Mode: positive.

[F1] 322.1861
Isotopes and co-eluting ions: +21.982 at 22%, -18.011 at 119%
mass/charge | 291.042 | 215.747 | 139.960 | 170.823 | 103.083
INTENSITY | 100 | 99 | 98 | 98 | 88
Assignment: Unknown. RT 847 s. CE 30.

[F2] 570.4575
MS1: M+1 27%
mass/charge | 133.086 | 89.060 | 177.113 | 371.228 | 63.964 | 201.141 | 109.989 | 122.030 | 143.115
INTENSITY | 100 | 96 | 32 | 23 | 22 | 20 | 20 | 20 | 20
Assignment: Likely formula C29H60O9 ([M+NH4]+, ion C29H64NO9+). Likely class: Organooxygen compounds. Confidence 0.92. RT 848 s. CE 30.
Peak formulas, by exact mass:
371.228: C16H35O9+
177.113: C8H17O4+
133.086: C6H13O3+
89.060: C4H9O2+
Structure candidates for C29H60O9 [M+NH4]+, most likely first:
CCCCCCCCCCCC(C)OCCOCCOCCOCCOCCOCCOCCOCCO 26%
CCCCCCCCCCCCCOCCOCCOCCOCCOCCOCCOCCOCCO 14%
CCCCCCCCCCC(CC)OCCOCCOCCOCCOCCOCCOCCOCCO (in silico) 4%
CCCCCCC(CCCCCC)OCCOCCOCCOCCOCCOCCOCCOCCO (in silico) 3%
other 53%

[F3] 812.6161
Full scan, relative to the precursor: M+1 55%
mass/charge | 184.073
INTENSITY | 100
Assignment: Lipid PC 38:3 (C46H86NO8P, [M+H]+); chains and positions are not fixed. Confidence 0.96. RT 848 s. CE 30.
Peak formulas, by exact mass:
184.073: C5H15NO4P+

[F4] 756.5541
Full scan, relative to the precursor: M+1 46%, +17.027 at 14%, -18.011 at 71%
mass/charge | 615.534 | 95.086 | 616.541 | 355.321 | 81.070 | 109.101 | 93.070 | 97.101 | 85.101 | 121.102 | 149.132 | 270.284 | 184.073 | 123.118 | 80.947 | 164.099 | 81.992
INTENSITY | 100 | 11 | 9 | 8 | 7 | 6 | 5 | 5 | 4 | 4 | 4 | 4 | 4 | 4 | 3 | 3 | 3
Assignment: PE 37:3, C42H78NO8P, [M+H]+; phosphatidylethanolamine by its class-specific fragments. RT 848 s. CE 30.
Peak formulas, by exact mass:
616.541: C36H75NO4P+
615.534: C40H71O4+
355.321: C22H43O3+
149.132: C11H17+
121.102: C9H13+
109.101: C8H13+
97.101: C7H13+
95.086: C7H11+
93.070: C7H9+
85.101: C6H13+
81.070: C6H9+

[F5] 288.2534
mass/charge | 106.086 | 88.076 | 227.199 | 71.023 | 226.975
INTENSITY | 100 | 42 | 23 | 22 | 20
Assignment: [M+H]+ of C16H33NO3: Lauryl diethanolamide, CCCCCCCCCCCC(=O)N(CCO)CCO, or an isomer much like it. Likely class: Fatty Acyls. Confidence 0.97. RT 849 s. CE 30.
Peak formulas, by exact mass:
227.199: C14H27O2+ (C2H7NO lost)
106.086: C4H12NO2+
88.076: C4H10NO+
Structure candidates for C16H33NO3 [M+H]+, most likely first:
Lauryl diethanolamide, CCCCCCCCCCCC(=O)N(CCO)CCO 16%
other 84%

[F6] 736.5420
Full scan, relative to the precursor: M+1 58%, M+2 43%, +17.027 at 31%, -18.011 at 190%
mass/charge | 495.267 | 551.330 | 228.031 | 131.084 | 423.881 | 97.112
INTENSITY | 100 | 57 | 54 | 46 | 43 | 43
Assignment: No annotation. RT 849 s. CE 30.

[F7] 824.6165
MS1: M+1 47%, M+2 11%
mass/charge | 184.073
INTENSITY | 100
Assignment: Likely formula C47H86NO8P ([M+H]+, ion C47H87NO8P+). Likely class: Glycerophospholipids. Confidence 1.00. RT 850 s. CE 30.
Peak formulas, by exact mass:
184.073: C5H15NO4P+

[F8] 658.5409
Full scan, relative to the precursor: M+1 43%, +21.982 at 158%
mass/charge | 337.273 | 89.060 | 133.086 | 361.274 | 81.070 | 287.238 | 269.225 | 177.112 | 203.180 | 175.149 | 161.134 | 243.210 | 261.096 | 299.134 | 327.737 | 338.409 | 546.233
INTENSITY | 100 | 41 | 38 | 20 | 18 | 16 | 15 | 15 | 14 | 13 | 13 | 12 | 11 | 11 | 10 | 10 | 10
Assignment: Likely formula C41H68O5 ([M+NH4]+, ion C41H72NO5+). Likely class: Glycerolipids. Confidence 0.95. RT 850 s. CE 30.
Peak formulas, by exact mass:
337.273: C21H37O3+
269.225: C20H29+
243.210: C18H27+
203.180: C15H23+
81.070: C6H9+

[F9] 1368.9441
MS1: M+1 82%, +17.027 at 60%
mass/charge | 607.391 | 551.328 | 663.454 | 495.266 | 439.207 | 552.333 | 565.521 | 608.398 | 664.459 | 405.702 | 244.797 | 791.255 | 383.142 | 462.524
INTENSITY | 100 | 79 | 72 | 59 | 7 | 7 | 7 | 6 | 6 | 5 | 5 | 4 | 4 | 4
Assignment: Not annotated. RT 851 s. CE 30.

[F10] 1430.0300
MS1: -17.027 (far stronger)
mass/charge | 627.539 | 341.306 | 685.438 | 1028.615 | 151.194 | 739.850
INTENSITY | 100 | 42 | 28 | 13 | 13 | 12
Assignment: No annotation. RT 851 s. CE 30.

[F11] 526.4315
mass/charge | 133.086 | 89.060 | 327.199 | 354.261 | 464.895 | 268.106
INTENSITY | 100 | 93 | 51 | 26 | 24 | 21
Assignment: Likely formula C27H56O8 ([M+NH4]+, ion C27H60NO8+). Likely class: Organooxygen compounds. Confidence 0.96. RT 853 s. CE 30.
Structure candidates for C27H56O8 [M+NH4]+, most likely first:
CCCCCCCCCCCCCOCCOCCOCCOCCOCCOCCOCCO 30%
CC(C)CCCCCCCCCCOCCOCCOCCOCCOCCOCCOCCO 7%
CCCCCCCCCCCC(C)OCCOCCOCCOCCOCCOCCOCCO (in silico) 4%
other 59%

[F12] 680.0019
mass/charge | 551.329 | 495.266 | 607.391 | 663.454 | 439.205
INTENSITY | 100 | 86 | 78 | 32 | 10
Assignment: Unassigned. RT 853 s. CE 30.

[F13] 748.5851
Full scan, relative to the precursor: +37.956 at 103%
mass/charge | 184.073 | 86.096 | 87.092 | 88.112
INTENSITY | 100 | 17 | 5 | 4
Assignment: phosphatidylcholine; PC 33:0; C41H82NO8P; [M+H]+. RT 853 s. CE 30.
Peak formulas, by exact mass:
184.073: C5H15NO4P+
86.096: C5H12N+

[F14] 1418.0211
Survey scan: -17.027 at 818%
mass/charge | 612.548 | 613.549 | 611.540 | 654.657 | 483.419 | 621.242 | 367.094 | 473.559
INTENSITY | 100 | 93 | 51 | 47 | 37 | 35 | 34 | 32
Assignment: Unassigned. RT 854 s. CE 30.

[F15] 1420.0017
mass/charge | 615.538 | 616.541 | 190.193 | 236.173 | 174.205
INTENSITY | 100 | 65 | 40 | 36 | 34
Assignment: No confident match or formula. RT 854 s. CE 30.

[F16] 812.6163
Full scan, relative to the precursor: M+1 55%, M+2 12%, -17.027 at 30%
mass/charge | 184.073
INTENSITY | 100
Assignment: Lipid PC 38:3 (C46H86NO8P, [M+H]+); chains and positions are not fixed. Confidence 0.96. RT 854 s. CE 30.
Peak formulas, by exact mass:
184.073: C5H15NO4P+

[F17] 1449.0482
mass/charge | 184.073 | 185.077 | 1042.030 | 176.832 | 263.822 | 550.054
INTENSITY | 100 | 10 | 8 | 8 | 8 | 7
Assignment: No annotation. RT 854 s. CE 30.

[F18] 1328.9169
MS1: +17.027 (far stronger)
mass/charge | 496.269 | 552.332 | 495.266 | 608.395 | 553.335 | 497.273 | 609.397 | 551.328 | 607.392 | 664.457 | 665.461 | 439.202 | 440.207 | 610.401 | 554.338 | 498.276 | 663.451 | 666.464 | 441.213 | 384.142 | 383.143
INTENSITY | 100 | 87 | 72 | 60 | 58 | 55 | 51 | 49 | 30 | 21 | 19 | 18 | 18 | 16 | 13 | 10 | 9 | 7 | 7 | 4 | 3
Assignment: Unassigned. RT 855 s. CE 30.

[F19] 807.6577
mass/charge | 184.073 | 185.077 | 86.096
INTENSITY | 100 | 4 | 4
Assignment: Composition C44H92N2O8P+; not identified further. Likely class: Glycerophospholipids. Confidence 1.00. RT 855 s. CE 30.
Peak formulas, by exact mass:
184.073: C5H15NO4P+

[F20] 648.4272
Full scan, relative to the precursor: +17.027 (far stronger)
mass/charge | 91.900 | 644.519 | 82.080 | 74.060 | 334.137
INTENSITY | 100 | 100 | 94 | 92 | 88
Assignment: No confident match or formula. RT 855 s. CE 30.

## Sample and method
Source: Caenorhabditis elegans
Instrument: Thermo Orbitrap ID-X Tribrid
Material: whole worms (day 1 adults)
Medium: NGM plates with OP50, 51 mM NaCl
Genotype: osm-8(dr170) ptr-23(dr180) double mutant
Time: day 1 adult
Method: positive mode lipidomics, C18
Sample: sample source: C.Elegans tissue
Title: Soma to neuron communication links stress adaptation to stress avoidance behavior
